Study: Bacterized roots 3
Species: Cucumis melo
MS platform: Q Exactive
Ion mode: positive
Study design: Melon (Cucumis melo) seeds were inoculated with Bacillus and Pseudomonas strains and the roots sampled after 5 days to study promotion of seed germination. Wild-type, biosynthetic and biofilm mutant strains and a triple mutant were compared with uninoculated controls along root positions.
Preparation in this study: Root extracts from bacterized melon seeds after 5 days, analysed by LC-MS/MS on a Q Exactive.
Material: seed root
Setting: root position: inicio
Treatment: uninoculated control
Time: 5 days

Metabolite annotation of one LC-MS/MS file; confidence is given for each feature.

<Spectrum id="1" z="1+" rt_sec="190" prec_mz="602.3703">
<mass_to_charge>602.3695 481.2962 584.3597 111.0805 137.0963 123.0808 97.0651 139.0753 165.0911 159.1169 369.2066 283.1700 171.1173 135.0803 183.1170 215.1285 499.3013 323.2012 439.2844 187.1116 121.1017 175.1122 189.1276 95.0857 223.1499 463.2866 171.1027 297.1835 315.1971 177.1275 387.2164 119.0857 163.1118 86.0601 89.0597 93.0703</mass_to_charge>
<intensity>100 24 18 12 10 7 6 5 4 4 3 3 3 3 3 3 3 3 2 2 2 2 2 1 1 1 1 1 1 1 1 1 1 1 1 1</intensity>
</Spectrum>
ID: Ion formula C34H52NO8+; adduct and structure open. Confidence 0.92.
Peaks: 86.0601: C4H8NO+ | 93.0703: C7H9+ | 95.0857: C7H11+ | 97.0651: C6H9O+ | 111.0805: C7H11O+ | 119.0857: C9H11+ | 121.1017: C9H13+ | 123.0808: C8H11O+ | 135.0803: C9H11O+ | 137.0963: C9H13O+ | 139.0753: C8H11O2+ | 159.1169: C12H15+ | 163.1118: C11H15O+ | 165.0911: C10H13O2+ | 171.1027: C9H15O3+ | 171.1173: C13H15+ | 175.1122: C12H15O+ | 177.1275: C12H17O+ | 183.1170: C14H15+ | 187.1116: C13H15O+ | 189.1276: C13H17O+ | 215.1285: C11H19O4+ | 283.1700: C19H23O2+ | 323.2012: C22H27O2+ | 369.2066: C23H29O4+ | 387.2164: C23H31O5+ | 439.2844: C28H39O4+ | 481.2962: C30H41O5+ | 584.3597: C34H50NO7+ | 602.3695: precursor

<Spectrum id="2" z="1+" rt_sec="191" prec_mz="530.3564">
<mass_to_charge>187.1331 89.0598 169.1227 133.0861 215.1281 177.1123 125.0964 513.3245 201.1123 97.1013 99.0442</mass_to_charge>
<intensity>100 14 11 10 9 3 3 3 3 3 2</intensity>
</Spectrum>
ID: C24H52NO11+; most likely C24H48O11 as [M+NH4]+. No structure assigned. Class: Fatty Acyls. Confidence 1.00.
Chance of each structure for C24H48O11 [M+NH4]+: 20% O=C(CCCCCCCO)OCCOCCOCCOCCOCCOCCOCCOCCO (in silico) | 80% none of these
Peaks: 89.0598: C4H9O2+ | 133.0861: C6H13O3+ | 169.1227: C10H17O2+ | 187.1331: C10H19O3+ | 215.1281: C11H19O4+

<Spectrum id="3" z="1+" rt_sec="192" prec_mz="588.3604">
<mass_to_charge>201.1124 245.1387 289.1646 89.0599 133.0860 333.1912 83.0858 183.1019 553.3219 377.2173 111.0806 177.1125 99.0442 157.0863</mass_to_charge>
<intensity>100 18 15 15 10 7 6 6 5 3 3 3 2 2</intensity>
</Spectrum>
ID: C26H54NO13+; most likely C26H50O13 as [M+NH4]+. No structure assigned. Class: Fatty Acyls. Confidence 0.99.
Chance of each structure for C26H50O13 [M+NH4]+: 19% O=C(CCCCCCC(=O)OCCOCCOCCOCCOCCO)OCCOCCOCCOCCO (in silico) | 81% none of these
Peaks: 83.0858: C6H11+ | 89.0599: C4H9O2+ | 133.0860: C6H13O3+ | 183.1019: C10H15O3+ | 201.1124: C10H17O4+ | 245.1387: C12H21O5+ | 289.1646: C14H25O6+ | 553.3219: C26H49O12+

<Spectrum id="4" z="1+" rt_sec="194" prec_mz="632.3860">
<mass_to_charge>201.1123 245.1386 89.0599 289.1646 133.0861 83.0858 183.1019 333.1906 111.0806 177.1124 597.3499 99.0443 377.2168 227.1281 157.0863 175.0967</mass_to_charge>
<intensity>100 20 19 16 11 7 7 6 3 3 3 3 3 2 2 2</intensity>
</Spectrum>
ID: C28H58NO14+; most likely C28H54O14 as [M+NH4]+. No structure assigned. Confidence 0.99.
Chance of each structure for C28H54O14 [M+NH4]+: 13% O=C(CCCCCCC(=O)OCCOCCOCCOCCOCCO)OCCOCCOCCOCCOCCO (in silico) | 6% O=C(O)CCCCCCC(=O)OCCOCCOCCOCCOCCOCCOCCOCCOCCOCCO (in silico) | 81% none of these
Peaks: 83.0858: C6H11+ | 89.0599: C4H9O2+ | 133.0861: C6H13O3+ | 183.1019: C10H15O3+ | 201.1123: C10H17O4+ | 245.1386: C12H21O5+ | 289.1646: C14H25O6+ | 333.1906: C16H29O7+

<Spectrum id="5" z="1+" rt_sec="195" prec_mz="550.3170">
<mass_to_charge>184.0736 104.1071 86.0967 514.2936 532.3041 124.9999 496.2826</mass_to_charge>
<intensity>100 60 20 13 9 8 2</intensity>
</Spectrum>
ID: Ion formula C26H49NO9P+; adduct and structure open. Class: Glycerophospholipids. Confidence 0.93.
Peaks: 86.0967: C5H12N+ | 104.1071: C5H14NO+ | 124.9999: C2H6O4P+ | 184.0736: C5H15NO4P+ | 514.2936: C26H45NO7P+ | 532.3041: C26H47NO8P+

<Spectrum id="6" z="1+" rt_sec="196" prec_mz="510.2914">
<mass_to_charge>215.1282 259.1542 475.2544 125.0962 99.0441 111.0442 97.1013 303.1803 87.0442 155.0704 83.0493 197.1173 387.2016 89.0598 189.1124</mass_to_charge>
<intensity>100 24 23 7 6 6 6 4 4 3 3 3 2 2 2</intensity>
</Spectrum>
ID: Tentative composition C23H44NO11+. Another ion of the same compound would help confirm this. Confidence 0.60.
Peaks: 97.1013: C7H13+ | 99.0441: C5H7O2+ | 111.0442: C6H7O2+ | 125.0962: C8H13O+ | 215.1282: C11H19O4+ | 259.1542: C13H23O5+ | 303.1803: C15H27O6+ | 475.2544: C23H39O10+

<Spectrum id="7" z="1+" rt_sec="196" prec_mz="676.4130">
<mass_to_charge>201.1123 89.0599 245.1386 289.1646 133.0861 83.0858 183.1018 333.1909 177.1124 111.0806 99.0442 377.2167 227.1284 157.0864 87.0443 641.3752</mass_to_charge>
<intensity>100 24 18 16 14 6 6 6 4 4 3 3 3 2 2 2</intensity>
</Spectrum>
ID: C30H62NO15+; most likely C30H58O15 as [M+NH4]+. No structure assigned. Confidence 0.92.
Chance of each structure for C30H58O15 [M+NH4]+: 7% O=C(O)CCCCCCC(=O)OCCOCCOCCOCCOCCOCCOCCOCCOCCOCCOCCO (in silico) | 4% O=C(CCCCCCC(=O)OCCOCCOCCOCCOCCOCCO)OCCOCCOCCOCCOCCO (in silico) | 89% none of these
Peaks: 83.0858: C6H11+ | 89.0599: C4H9O2+ | 133.0861: C6H13O3+ | 183.1018: C10H15O3+ | 201.1123: C10H17O4+ | 245.1386: C12H21O5+ | 289.1646: C14H25O6+ | 333.1909: C16H29O7+

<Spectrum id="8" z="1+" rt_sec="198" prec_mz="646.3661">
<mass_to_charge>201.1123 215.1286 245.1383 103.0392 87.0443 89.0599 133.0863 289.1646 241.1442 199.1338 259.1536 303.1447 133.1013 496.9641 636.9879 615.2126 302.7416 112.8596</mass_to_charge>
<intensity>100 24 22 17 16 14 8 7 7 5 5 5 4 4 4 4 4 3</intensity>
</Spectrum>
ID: C28H56NO15+; most likely C28H52O15 as [M+NH4]+. No structure assigned. Class: Carboxylic acids and derivatives. Confidence 0.95.
Chance of each structure for C28H52O15 [M+NH4]+: 17% O=C(O)CCCCCCC(=O)OCCOCCOCCOCCOCCOCCOCCOCCOCCOCC(=O)O (in silico) | 83% none of these
Peaks: 87.0443: C4H7O2+ | 89.0599: C4H9O2+ | 103.0392: C4H7O3+ | 133.0863: C6H13O3+ | 133.1013: C10H13+ | 199.1338: C11H19O3+ | 201.1123: C10H17O4+ | 215.1286: C11H19O4+ | 241.1442: C13H21O4+ | 245.1383: C12H21O5+ | 259.1536: C13H23O5+ | 289.1646: C14H25O6+ | 303.1447: C14H23O7+

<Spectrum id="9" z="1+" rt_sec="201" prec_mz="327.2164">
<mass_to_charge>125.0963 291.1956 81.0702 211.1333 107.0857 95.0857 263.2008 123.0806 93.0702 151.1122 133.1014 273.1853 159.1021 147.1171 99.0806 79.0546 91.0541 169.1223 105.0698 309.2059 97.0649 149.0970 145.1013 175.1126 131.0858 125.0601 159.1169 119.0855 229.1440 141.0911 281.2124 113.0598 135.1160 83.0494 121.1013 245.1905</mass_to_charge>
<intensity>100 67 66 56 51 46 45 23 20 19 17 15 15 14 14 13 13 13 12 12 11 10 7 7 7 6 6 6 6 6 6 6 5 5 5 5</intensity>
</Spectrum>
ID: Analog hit: FA 18:2;O3 | [M+H-H2O]+ | delta +15.9949 | +O. Ion formula C18H31O5+. The link is tentative.
Peaks: 79.0546: C6H7+ | 81.0702: C6H9+ | 83.0494: C5H7O+ | 91.0541: C7H7+ | 93.0702: C7H9+ | 95.0857: C7H11+ | 97.0649: C6H9O+ | 99.0806: C6H11O+ | 105.0698: C8H9+ | 107.0857: C8H11+ | 113.0598: C6H9O2+ | 119.0855: C9H11+ | 121.1013: C9H13+ | 123.0806: C8H11O+ | 125.0601: C7H9O2+ | 125.0963: C8H13O+ | 131.0858: C10H11+ | 133.1014: C10H13+ | 135.1160: C10H15+ | 141.0911: C8H13O2+ | 145.1013: C11H13+ | 147.1171: C11H15+ | 149.0970: C10H13O+ | 151.1122: C10H15O+ | 159.1169: C12H15+ | 175.1126: C12H15O+ | 211.1333: C12H19O3+ | 245.1905: C17H25O+ | 273.1853: C18H25O2+ | 291.1956: C18H27O3+ | 309.2059: C18H29O4+

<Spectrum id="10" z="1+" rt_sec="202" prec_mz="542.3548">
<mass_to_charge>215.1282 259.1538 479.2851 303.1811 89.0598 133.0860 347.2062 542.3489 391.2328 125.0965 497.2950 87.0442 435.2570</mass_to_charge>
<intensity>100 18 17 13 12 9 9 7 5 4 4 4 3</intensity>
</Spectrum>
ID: C25H52NO11+; most likely C25H48O11 as [M+NH4]+. No structure assigned. Confidence 0.94.
Peaks: 89.0598: C4H9O2+ | 125.0965: C8H13O+ | 133.0860: C6H13O3+ | 215.1282: C11H19O4+ | 259.1538: C13H23O5+ | 479.2851: C23H43O10+ | 542.3489: precursor

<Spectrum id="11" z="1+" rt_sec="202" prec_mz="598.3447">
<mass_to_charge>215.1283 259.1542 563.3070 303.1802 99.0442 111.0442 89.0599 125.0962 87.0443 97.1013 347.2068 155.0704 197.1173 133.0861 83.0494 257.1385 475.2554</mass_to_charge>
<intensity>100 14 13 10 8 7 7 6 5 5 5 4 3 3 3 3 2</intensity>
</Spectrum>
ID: C27H52NO13+; most likely C27H48O13 as [M+NH4]+. No structure assigned. Confidence 0.96.
Peaks: 87.0443: C4H7O2+ | 89.0599: C4H9O2+ | 97.1013: C7H13+ | 99.0442: C5H7O2+ | 111.0442: C6H7O2+ | 125.0962: C8H13O+ | 155.0704: C8H11O3+ | 215.1283: C11H19O4+ | 259.1542: C13H23O5+ | 303.1802: C15H27O6+ | 347.2068: C17H31O7+ | 563.3070: C27H47O12+

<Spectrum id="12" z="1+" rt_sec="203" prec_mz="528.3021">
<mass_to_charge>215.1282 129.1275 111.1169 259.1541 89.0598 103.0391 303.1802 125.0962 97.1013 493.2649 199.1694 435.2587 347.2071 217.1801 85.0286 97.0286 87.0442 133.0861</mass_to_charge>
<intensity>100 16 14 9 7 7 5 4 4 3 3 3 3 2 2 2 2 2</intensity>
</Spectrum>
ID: C23H46NO12+; most likely C23H42O12 as [M+NH4]+. No structure assigned. Class: Carboxylic acids and derivatives. Confidence 0.95.
Peaks: 89.0598: C4H9O2+ | 103.0391: C4H7O3+ | 111.1169: C8H15+ | 125.0962: C8H13O+ | 129.1275: C8H17O+ | 215.1282: C11H19O4+ | 259.1541: C13H23O5+ | 303.1802: C15H27O6+
